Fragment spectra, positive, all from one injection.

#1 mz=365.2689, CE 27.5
365.2689/100% [C22H37O4+ (precursor)]
347.2584/16% [C22H35O3+ (loss of H2O)]
165.0912/8% [C10H13O2+]
152.0833/6% [C9H12O2+•]
194.1303/4% [C12H18O2+•]
151.0755/3% [C9H11O2+]
57.0707/3% [C4H9+]
123.0809/3% [C8H11O+]
263.2004/2% [C17H27O2+]
81.0706/2% [C6H9+]
95.0860/2% [C7H11+]
67.0552/2% [C5H7+]
207.1385/2% [C13H19O2+]
93.0704/1% [C7H9+]
124.0885/1%
179.1065/1% [C11H15O2+]
85.0655/1% [C5H9O+]
109.0650/1% [C7H9O+]
69.0706/1% [C5H9+]
91.0548/1% [C7H7+]
119.0855/1% [C9H11+]
319.2640/1% [C21H35O2+ (loss of CH2O2)]
105.0702/1% [C8H9+]
107.0859/1% [C8H11+]
137.0597/1% [C8H9O2+]
79.0549/1% [C6H7+]
145.1011/1% [C11H13+]
249.1852/1% [C16H25O2+]
55.0550/1% [C4H7+]
95.0497/1% [C6H7O+]
157.1017/1% [C12H13+]
235.1695/1% [C15H23O2+]
109.1019/1% [C8H13+]
133.1014/1% [C10H13+]
135.0804/1% [C9H11O+]
147.1166/1% [C11H15+]
Call: Composition C22H37O4+; not identified further. (p = 1.00).

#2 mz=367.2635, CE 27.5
119.0859/100% [C9H11+]
105.0704/97% [C8H9+]
93.0705/81% [C7H9+]
145.1014/73% [C11H13+]
95.0861/65% [C7H11+]
107.0860/65% [C8H11+]
131.0857/64% [C10H11+]
133.1014/60% [C10H13+]
157.1014/57% [C12H13+]
81.0707/57% [C6H9+]
91.0549/56% [C7H7+]
161.0963/47% [C11H13O+]
109.1017/46% [C8H13+]
121.1015/45% [C9H13+]
67.0551/44% [C5H7+]
159.1170/41% [C12H15+]
143.0856/41% [C11H11+]
79.0550/40% [C6H7+]
171.1170/33% [C13H15+]
95.0497/31% [C6H7O+]
173.1329/27% [C13H17+]
135.1170/26% [C10H15+]
147.1170/26% [C11H15+]
209.1329/25% [C16H17+]
69.0707/24% [C5H9+]
175.1484/23% [C13H19+]
117.0701/22% [C9H9+]
135.0807/21% [C9H11O+]
183.1170/21% [C14H15+]
227.1431/21% [C16H19O+]
55.0551/21% [C4H7+]
169.1015/21% [C13H13+]
142.0782/20% [C11H10+•]
129.0702/19% [C10H9+]
149.0963/18% [C10H13O+]
197.1323/17% [C15H17+]
Call: Composition C25H35O2+; not identified further. Class: Prenol lipids. (p = 0.99).
Ranked candidates: CC(C=O)=CC=CC=C(C)C=CC=C(C)C=CC1C(C)=CC(O)CC1(C)C as [M+H]+ 0.19; CC(C=O)=CC=CC=C(C)C=CC=C(C)C=CC1(O)C(C)(C)CCCC1(C)O as [M+H-H2O]+ 0.08; something else 0.73

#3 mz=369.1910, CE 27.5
207.1381/100% [C13H19O2+]
105.0340/41% [C7H5O+]
163.1119/39% [C11H15O+]
189.1275/34% [C13H17O+]
85.0291/32% [C4H5O2+]
191.1432/29% [C13H19O+]
179.0705/15% [C10H11O3+]
105.0703/14% [C8H9+]
69.0343/13% [C4H5O+]
97.0290/10% [C5H5O2+]
119.0859/10% [C9H11+]
145.1013/9% [C11H13+]
171.1169/8% [C13H15+]
161.1326/7% [C12H17+]
127.0393/7% [C6H7O3+]
147.1170/7% [C11H15+]
177.0548/6% [C10H9O3+]
145.0492/5% [C6H9O4+]
147.0804/5% [C10H11O+]
133.1013/5% [C10H13+]
161.0964/5% [C11H13O+]
81.0343/5% [C5H5O+]
156.0934/5%
91.0549/4% [C7H7+]
133.0651/4% [C9H9O+]
99.0447/4%
107.0857/4%
369.1921/4% [C19H29O7+ (precursor)]
93.0704/4%
121.1015/4%
143.0859/4%
207.0642/4%
57.0339/4%
61.0293/4%
79.0550/4%
83.0500/4%
Call: Composition C19H29O7+; not identified further. (p = 0.99).

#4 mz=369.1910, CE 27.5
207.1381/100% [C13H19O2+]
105.0340/41% [C7H5O+]
163.1119/39% [C11H15O+]
189.1275/34% [C13H17O+]
85.0291/32% [C4H5O2+]
191.1432/29% [C13H19O+]
179.0705/15% [C10H11O3+]
105.0703/14% [C8H9+]
69.0343/13% [C4H5O+]
97.0290/10% [C5H5O2+]
119.0859/10% [C9H11+]
145.1013/9% [C11H13+]
171.1169/8% [C13H15+]
161.1326/7% [C12H17+]
127.0393/7% [C6H7O3+]
147.1170/7% [C11H15+]
177.0548/6% [C10H9O3+]
145.0492/5% [C6H9O4+]
147.0804/5% [C10H11O+]
133.1013/5% [C10H13+]
161.0964/5% [C11H13O+]
81.0343/5% [C5H5O+]
156.0934/5%
91.0549/4% [C7H7+]
133.0651/4% [C9H9O+]
99.0447/4%
107.0857/4%
369.1921/4% [C19H29O7+ (precursor)]
93.0704/4%
121.1015/4%
143.0859/4%
207.0642/4%
57.0339/4%
61.0293/4%
79.0550/4%
83.0500/4%
Call: Composition C19H29O7+; not identified further. (p = 0.99).

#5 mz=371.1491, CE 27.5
137.0599/100% [C8H9O2+]
209.1538/94%
217.0860/85% [C13H13O3+]
353.1382/54% [C21H21O5+ (loss of H2O)]
156.0571/34% [C11H8O+•]
309.1116/32% [C19H17O4+ (loss of C2H6O2)]
326.1150/32% [C19H18O5+•]
249.0910/30% [C17H13O2+]
371.1472/29% [C21H23O6+ (precursor)]
167.0704/29% [C9H11O3+]
277.0863/26% [C18H13O3+ (loss of C3H10O3)]
321.1119/25% [C20H17O4+ (loss of CH6O2)]
247.0973/25% [C14H15O4+]
300.0994/25% [C17H16O5+•]
341.1382/24% [C20H21O5+ (loss of CH2O)]
69.0344/22% [C4H5O+]
261.0907/22% [C18H13O2+]
285.0754/21% [C16H13O5+ (loss of C5H10O)]
107.0498/20% [C7H7O+]
187.0754/18% [C12H11O2+]
81.0707/18% [C6H9+]
159.0808/18% [C11H11O+]
293.1175/17% [C19H17O3+ (loss of C2H6O3)]
191.1426/15% [C13H19O+]
131.0858/15% [C10H11+]
234.0663/15%
107.0859/15% [C8H11+]
79.0550/14% [C6H7+]
235.0749/12% [C16H11O2+]
281.1176/12% [C18H17O3+ (loss of C3H6O3)]
218.0723/12% [C16H10O+•]
233.0970/11% [C17H13O+]
144.0573/11% [C10H8O+•]
203.0864/11% [C16H11+]
289.0857/11% [C19H13O3+ (loss of C2H10O3)]
129.0707/10% [C10H9+]
Call: Composition C21H23O6+; not identified further. (p = 0.99).

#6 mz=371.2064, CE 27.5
209.1538/100% [C13H21O2+]
107.0860/45% [C8H11+]
93.0705/37% [C7H9+]
123.0807/37% [C8H11O+]
191.1430/30% [C13H19O+]
95.0860/28% [C7H11+]
153.0184/28% [C7H5O4+]
109.1015/27% [C8H13+]
81.0705/25% [C6H9+]
147.0438/25% [C9H7O2+]
209.0809/25% [C11H13O4+]
85.0290/23% [C4H5O2+]
121.1014/20% [C9H13+]
133.1014/19% [C10H13+]
149.1326/19% [C11H17+]
69.0343/18% [C4H5O+]
109.0654/18% [C7H9O+]
91.0547/17% [C7H7+]
105.0705/17% [C8H9+]
151.1122/16% [C10H15O+]
79.0551/15% [C6H7+]
67.0551/14% [C5H7+]
149.0957/13% [C10H13O+]
135.0810/12% [C9H11O+]
173.1326/12% [C13H17+]
131.0857/12% [C10H11+]
69.0708/12% [C5H9+]
137.0962/12% [C9H13O+]
83.0498/11% [C5H7O+]
97.0289/11% [C5H5O2+]
119.0858/11% [C9H11+]
55.0550/11% [C4H7+]
95.0496/10% [C6H7O+]
153.0914/10% [C9H13O2+]
121.0651/10% [C8H9O+]
141.0911/9% [C8H13O2+]
Call: C19H31O7+; most likely C19H30O7 as [M+H]+. No structure assigned. (p = 0.94).

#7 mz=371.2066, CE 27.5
149.0963/100% [C10H13O+]
209.1537/16% [C13H21O2+]
191.1431/7% [C13H19O+]
85.0291/5% [C4H5O2+]
121.1014/3%
191.1067/2%
93.0705/2%
137.0961/2%
Call: Composition C19H31O7+; not identified further. (p = 1.00).

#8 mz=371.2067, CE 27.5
191.1431/100% [C13H19O+]
85.0291/66% [C4H5O2+]
371.2070/50% [C19H31O7+ (precursor)]
133.1013/49% [C10H13+]
165.1276/43% [C11H17O+]
135.0806/30% [C9H11O+]
145.0497/30% [C6H9O4+]
69.0343/29% [C4H5O+]
109.0652/28% [C7H9O+]
209.1178/24% [C12H17O3+]
97.0289/21% [C5H5O2+]
209.1538/21% [C13H21O2+]
127.0393/21% [C6H7O3+]
173.1326/20% [C13H17+]
123.0809/17% [C8H11O+]
107.0859/17% [C8H11+]
131.0856/16% [C10H11+]
95.0497/16% [C6H7O+]
105.0703/15% [C8H9+]
81.0343/13% [C5H5O+]
167.0701/10% [C9H11O3+]
69.0707/9% [C5H9+]
139.0754/9% [C8H11O2+]
109.1015/9% [C8H13+]
81.0707/9% [C6H9+]
124.0523/8%
61.0293/8% [C2H5O2+]
91.0547/8% [C7H7+]
95.0861/8% [C7H11+]
93.0703/8% [C7H9+]
109.0288/8% [C6H5O2+]
137.0598/7% [C8H9O2+]
79.0549/7% [C6H7+]
193.1584/7% [C13H21O+]
217.0869/7%
145.1019/6% [C11H13+]
Call: Composition C19H31O7+; not identified further. (p = 0.97).

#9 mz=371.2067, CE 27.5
191.1431/100% [C13H19O+]
147.1169/32% [C11H15+]
121.0651/15% [C8H9O+]
137.0599/15% [C8H9O2+]
217.0860/14%
69.0707/14% [C5H9+]
107.0860/12% [C8H11+]
93.0706/12% [C7H9+]
121.1015/11% [C9H13+]
85.0291/9% [C4H5O2+]
133.1013/9% [C10H13+]
353.1379/8%
91.0548/8% [C7H7+]
173.1331/8% [C13H17+]
149.1325/7% [C11H17+]
135.0806/7% [C9H11O+]
167.0710/7% [C9H11O3+]
131.0857/6% [C10H11+]
69.0344/6% [C4H5O+]
149.0963/6% [C10H13O+]
209.1541/5% [C13H21O2+]
371.2056/5% [C19H31O7+ (precursor)]
105.0703/4% [C8H9+]
135.1168/4% [C10H15+]
249.0916/4%
341.1393/4%
326.1153/4%
156.0572/4%
309.1118/4%
321.1125/4%
161.0962/4%
247.0970/4%
97.0289/4%
79.0548/3%
55.0187/3%
119.0858/3%
Call: C19H31O7+; most likely C19H30O7 as [M+H]+. No structure assigned. (p = 0.93).

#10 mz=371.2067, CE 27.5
209.1539/100% [C13H21O2+]
191.1432/57% [C13H19O+]
69.0344/40% [C4H5O+]
137.0598/20% [C8H9O2+]
107.0860/19% [C8H11+]
217.0862/17%
173.1328/15% [C13H17+]
125.0963/15% [C8H13O+]
81.0706/13% [C6H9+]
135.0808/13% [C9H11O+]
353.1389/10%
131.0857/9% [C10H11+]
95.0862/8% [C7H11+]
121.1016/8% [C9H13+]
79.0549/8% [C6H7+]
85.0291/8% [C4H5O2+]
98.9760/7%
125.0599/7% [C7H9O2+]
149.0966/7% [C10H13O+]
91.0547/7% [C7H7+]
326.1132/6%
93.0706/6% [C7H9+]
309.1127/6%
107.0496/6% [C7H7O+]
153.0916/6% [C9H13O2+]
167.0708/5% [C9H11O3+]
156.0573/5%
109.0651/5% [C7H9O+]
133.1014/5% [C10H13+]
249.0917/5%
123.0807/5% [C8H11O+]
341.1377/5%
83.0499/5% [C5H7O+]
69.0706/4% [C5H9+]
214.0858/4%
261.0919/4%
Call: C19H31O7+; most likely C19H30O7 as [M+H]+. No structure assigned. (p = 0.89).

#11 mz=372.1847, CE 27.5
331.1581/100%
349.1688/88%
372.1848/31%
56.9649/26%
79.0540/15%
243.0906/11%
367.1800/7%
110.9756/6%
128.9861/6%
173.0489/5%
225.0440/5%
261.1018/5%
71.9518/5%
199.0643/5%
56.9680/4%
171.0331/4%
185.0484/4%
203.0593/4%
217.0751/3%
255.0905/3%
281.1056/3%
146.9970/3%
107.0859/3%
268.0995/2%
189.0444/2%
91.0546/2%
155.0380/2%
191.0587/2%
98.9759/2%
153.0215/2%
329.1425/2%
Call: Not annotated.

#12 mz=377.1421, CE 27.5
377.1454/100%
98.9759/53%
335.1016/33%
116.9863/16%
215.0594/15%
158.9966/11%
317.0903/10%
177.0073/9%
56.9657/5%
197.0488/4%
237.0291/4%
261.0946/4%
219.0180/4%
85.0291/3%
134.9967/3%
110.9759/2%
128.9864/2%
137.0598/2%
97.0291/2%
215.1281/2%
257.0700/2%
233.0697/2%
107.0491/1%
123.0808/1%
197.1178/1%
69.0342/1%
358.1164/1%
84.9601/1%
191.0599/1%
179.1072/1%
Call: No annotation.

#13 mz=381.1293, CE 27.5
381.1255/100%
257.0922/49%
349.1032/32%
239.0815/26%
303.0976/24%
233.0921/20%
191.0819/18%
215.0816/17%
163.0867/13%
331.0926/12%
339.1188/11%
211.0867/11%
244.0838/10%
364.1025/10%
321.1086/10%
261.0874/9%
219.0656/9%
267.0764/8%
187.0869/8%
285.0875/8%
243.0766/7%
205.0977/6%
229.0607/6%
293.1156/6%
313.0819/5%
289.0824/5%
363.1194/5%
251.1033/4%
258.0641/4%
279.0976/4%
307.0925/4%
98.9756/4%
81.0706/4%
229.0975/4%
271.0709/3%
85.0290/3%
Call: Unassigned.

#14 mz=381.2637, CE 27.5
127.0392/100% [C6H7O3+]
153.0183/84% [C7H5O4+]
139.0391/22% [C7H7O3+]
69.0707/20% [C5H9+]
81.0706/18% [C6H9+]
55.0551/13% [C4H7+]
95.0860/13% [C7H11+]
83.0862/13% [C6H11+]
219.2110/12% [C16H27+]
57.0708/11% [C4H9+]
97.1018/11% [C7H13+]
121.1014/10% [C9H13+]
237.2218/10% [C16H29O+]
93.0705/9% [C7H9+]
155.0336/9% [C7H7O4+]
67.0550/9% [C5H7+]
71.0864/8% [C5H11+]
149.1328/8% [C11H17+]
363.2533/8% [C22H35O4+ (loss of H2O)]
97.0655/7% [C6H9O+]
107.0860/7% [C8H11+]
135.1170/7% [C10H15+]
109.1016/7% [C8H13+]
79.0549/6% [C6H7+]
111.0808/6% [C7H11O+]
153.1275/5% [C10H17O+]
165.0551/5% [C9H9O3+]
123.1170/5% [C9H15+]
125.0962/5% [C8H13O+]
85.1020/4% [C6H13+]
139.1117/4% [C9H15O+]
163.1483/4% [C12H19+]
123.0444/4% [C7H7O2+]
137.0598/4%
91.0548/3%
181.1588/3%
Call: Composition C22H37O5+; not identified further. (p = 1.00).

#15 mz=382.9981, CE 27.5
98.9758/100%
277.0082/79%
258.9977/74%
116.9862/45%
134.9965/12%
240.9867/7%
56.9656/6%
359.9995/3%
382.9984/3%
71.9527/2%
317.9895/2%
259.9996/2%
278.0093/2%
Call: No confident match or formula.

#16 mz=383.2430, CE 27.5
81.0706/100% [C6H9+]
109.1015/84% [C8H13+]
107.0860/81% [C8H11+]
119.0858/77% [C9H11+]
105.0703/74% [C8H9+]
95.0861/69% [C7H11+]
133.1013/66% [C10H13+]
93.0704/65% [C7H9+]
159.1170/60% [C12H15+]
135.1169/57% [C10H15+]
147.1170/48% [C11H15+]
71.0500/48% [C4H7O+]
127.1118/46% [C8H15O+]
79.0548/44% [C6H7+]
91.0549/43% [C7H7+]
131.0857/42% [C10H11+]
121.1015/41% [C9H13+]
69.0344/40% [C4H5O+]
85.0291/40% [C4H5O2+]
145.1014/40% [C11H13+]
67.0551/35% [C5H7+]
153.1272/34% [C10H17O+]
123.1174/30% [C9H15+]
157.1013/29% [C12H13+]
55.0552/28% [C4H7+]
81.0342/27% [C5H5O+]
69.0707/26% [C5H9+]
171.1167/26% [C13H15+]
383.2444/26% [C21H35O6+ (precursor)]
97.0288/24% [C5H5O2+]
203.1791/23% [C15H23+]
95.0499/22% [C6H7O+]
161.1328/22% [C12H17+]
245.1907/21% [C17H25O+]
143.0858/21% [C11H11+]
173.1327/20% [C13H17+]
Call: Composition C21H35O6+; not identified further. Class: Prenol lipids. (p = 0.99).

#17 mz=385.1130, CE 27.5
161.0598/100% [C10H9O2+]
193.0859/60% [C11H13O3+]
133.0649/55% [C9H9O+]
105.0703/54% [C8H9+]
251.0914/28% [C13H15O5+]
167.0706/27% [C9H11O3+]
85.0290/17% [C4H5O2+]
385.1085/14%
261.0752/13% [C14H13O5+]
89.0603/12% [C4H9O2+]
115.0546/12% [C9H7+]
127.0391/10% [C6H7O3+]
207.0654/10% [C11H11O4+]
253.0756/10%
97.0290/10% [C5H5O2+]
98.9758/10%
151.0393/9% [C8H7O3+]
123.0444/9% [C7H7O2+]
69.0344/8% [C4H5O+]
101.0604/8% [C5H9O2+]
145.0645/8% [C10H9O+]
275.0909/7% [C15H15O5+]
307.0813/7% [C15H15O7+ (loss of C2H6O3)]
79.0548/7% [C6H7+]
103.0544/7% [C8H7+]
107.0494/7% [C7H7O+]
131.0493/7% [C9H7O+]
252.0728/6%
87.0445/6% [C4H7O2+]
55.0185/6% [C3H3O+]
223.0235/6% [C10H7O6+]
56.9656/6%
219.0662/6% [C12H11O4+]
136.0616/5%
233.0438/5% [C12H9O5+]
73.0655/5% [C4H9O+]
Call: C17H21O10+; most likely C17H20O10 as [M+H]+. No structure assigned. (p = 0.92).

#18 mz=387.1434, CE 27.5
137.0598/100% [C8H9O2+]
387.1431/37% [C21H23O7+ (precursor)]
357.1334/12% [C20H21O6+ (loss of CH2O)]
181.0495/11% [C9H9O4+]
167.0705/9% [C9H11O3+]
122.0365/7%
207.1380/5% [C13H19O2+]
173.0600/3%
94.0418/3%
143.0492/3%
151.0391/2%
225.1489/2%
Call: Composition C21H23O7+; not identified further. (p = 1.00).

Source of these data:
Organism listed for the study: Salix chienii
Acquired on: Q Exactive
Title: Reference metabolome of Salix chienii, several tissues, redundant spectra removed
